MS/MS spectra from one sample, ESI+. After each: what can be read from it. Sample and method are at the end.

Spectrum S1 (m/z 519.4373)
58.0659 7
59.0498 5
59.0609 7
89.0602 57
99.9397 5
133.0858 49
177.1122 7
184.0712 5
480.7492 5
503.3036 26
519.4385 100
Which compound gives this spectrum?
C31H60NaO4+; most likely C31H60O4 as [M+Na]+. No structure assigned. This ion alone may not settle the call. RT 1291 s.
Fragment ions: m/z 59.0498 C3H7O+; m/z 519.4385 precursor

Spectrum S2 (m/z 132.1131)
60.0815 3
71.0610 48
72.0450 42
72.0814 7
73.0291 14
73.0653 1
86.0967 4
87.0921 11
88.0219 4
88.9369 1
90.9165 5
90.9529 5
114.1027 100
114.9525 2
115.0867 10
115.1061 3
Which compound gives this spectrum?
Ion formula C5H14N3O+; adduct and structure open. RT 1284 s.
Fragment ions: m/z 71.0610 C3H7N2+ (loss of C2H7NO); m/z 72.0450 C3H6NO+ (loss of C2H8N2); m/z 72.0814 C4H10N+ (loss of CH4N2O); m/z 87.0921 C4H11N2+ (loss of CH3NO); m/z 114.1027 C5H12N3+ (loss of H2O); m/z 115.0867 C5H11N2O+ (loss of NH3)

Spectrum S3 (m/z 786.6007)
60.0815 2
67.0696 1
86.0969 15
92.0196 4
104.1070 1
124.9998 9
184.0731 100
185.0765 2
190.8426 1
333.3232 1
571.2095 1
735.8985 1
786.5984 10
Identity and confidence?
phosphatidylcholine; PC 36:2; C44H84NO8P; [M+H]+. Only the total of carbons and double bonds is known. RT 1310 s.
Fragment ions: m/z 86.0969 C5H12N+; m/z 124.9998 C2H6O4P+; m/z 184.0731 C5H15NO4P+; m/z 786.5984 precursor

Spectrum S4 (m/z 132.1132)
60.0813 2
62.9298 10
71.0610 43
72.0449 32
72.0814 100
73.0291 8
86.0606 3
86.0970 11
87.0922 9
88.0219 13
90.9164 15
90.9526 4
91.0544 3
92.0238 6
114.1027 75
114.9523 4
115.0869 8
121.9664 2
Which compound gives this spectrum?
Ion formula C5H14N3O+; adduct and structure open. RT 1305 s.
Fragment ions: m/z 71.0610 C3H7N2+ (loss of C2H7NO); m/z 72.0449 C3H6NO+ (loss of C2H8N2); m/z 72.0814 C4H10N+ (loss of CH4N2O); m/z 87.0922 C4H11N2+ (loss of CH3NO); m/z 114.1027 C5H12N3+ (loss of H2O); m/z 115.0869 C5H11N2O+ (loss of NH3)

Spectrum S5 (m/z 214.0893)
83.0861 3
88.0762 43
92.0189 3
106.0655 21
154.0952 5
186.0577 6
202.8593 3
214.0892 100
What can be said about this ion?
Ion formula C10H16NO2S+; adduct and structure open. RT 1305 s.
Fragment ions: m/z 83.0861 C6H11+ (loss of C4H5NO2S); m/z 88.0762 C4H10NO+ (loss of C6H6OS); m/z 106.0655 C7H8N+ (loss of C3H8O2S); m/z 214.0892 precursor

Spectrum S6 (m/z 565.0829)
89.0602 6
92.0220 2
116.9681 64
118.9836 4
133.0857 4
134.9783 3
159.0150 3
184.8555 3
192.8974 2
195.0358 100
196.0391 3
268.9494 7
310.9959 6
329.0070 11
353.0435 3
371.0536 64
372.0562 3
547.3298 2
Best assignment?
No annotation. RT 1298 s.

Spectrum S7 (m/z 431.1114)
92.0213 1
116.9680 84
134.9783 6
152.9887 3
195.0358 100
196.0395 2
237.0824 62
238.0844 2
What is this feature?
No annotation. RT 1254 s.

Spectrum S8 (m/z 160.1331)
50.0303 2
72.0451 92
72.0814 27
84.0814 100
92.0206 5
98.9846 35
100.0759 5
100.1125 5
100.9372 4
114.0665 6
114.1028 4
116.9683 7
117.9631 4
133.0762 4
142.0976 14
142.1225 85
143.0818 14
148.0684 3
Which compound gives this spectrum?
Ion formula C8H18NO2+; adduct and structure open. RT 1305 s.
Fragment ions: m/z 72.0451 C3H6NO+ (loss of C5H12O); m/z 72.0814 C4H10N+ (loss of C4H8O2); m/z 84.0814 C5H10N+ (loss of C3H8O2); m/z 100.0759 C5H10NO+ (loss of C3H8O); m/z 100.1125 C6H14N+ (loss of C2H4O2); m/z 142.1225 C8H16NO+ (loss of H2O)

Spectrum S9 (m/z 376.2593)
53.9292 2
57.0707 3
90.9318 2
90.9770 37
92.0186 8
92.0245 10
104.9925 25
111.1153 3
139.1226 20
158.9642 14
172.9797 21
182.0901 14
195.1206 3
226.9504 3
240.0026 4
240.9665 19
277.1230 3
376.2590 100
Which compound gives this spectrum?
No annotation. RT 1282 s.

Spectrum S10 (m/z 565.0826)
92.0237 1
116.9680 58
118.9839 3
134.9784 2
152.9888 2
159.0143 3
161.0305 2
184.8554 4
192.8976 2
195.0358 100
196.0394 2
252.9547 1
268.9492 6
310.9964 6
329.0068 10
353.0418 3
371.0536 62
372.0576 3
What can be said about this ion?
Unassigned. RT 1254 s.

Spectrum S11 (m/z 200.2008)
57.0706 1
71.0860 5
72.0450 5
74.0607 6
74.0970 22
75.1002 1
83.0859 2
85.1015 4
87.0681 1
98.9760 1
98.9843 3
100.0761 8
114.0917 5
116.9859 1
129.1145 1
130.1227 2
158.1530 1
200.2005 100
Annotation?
C12H26NO+; most likely C12H25NO as [M+H]+. No structure assigned. RT 1271 s.
Fragment ions: m/z 57.0706 C4H9+ (loss of C8H17NO); m/z 71.0860 C5H11+ (loss of C7H15NO); m/z 72.0450 C3H6NO+ (loss of C9H20); m/z 74.0607 C3H8NO+ (loss of C9H18); m/z 74.0970 C4H12N+ (loss of C8H14O); m/z 83.0859 C6H11+ (loss of C6H15NO); m/z 85.1015 C6H13+ (loss of C6H13NO); m/z 100.0761 C5H10NO+ (loss of C7H16); m/z 114.0917 C6H12NO+ (loss of C6H14); m/z 130.1227 C7H16NO+ (loss of C5H10); m/z 200.2005 precursor

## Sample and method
Species: Homo sapiens
Instrument: Q-Exactive MS
Study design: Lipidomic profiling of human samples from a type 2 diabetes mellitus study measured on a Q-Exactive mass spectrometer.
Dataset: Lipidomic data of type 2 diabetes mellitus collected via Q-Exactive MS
Keywords: metabolomics
MassIVE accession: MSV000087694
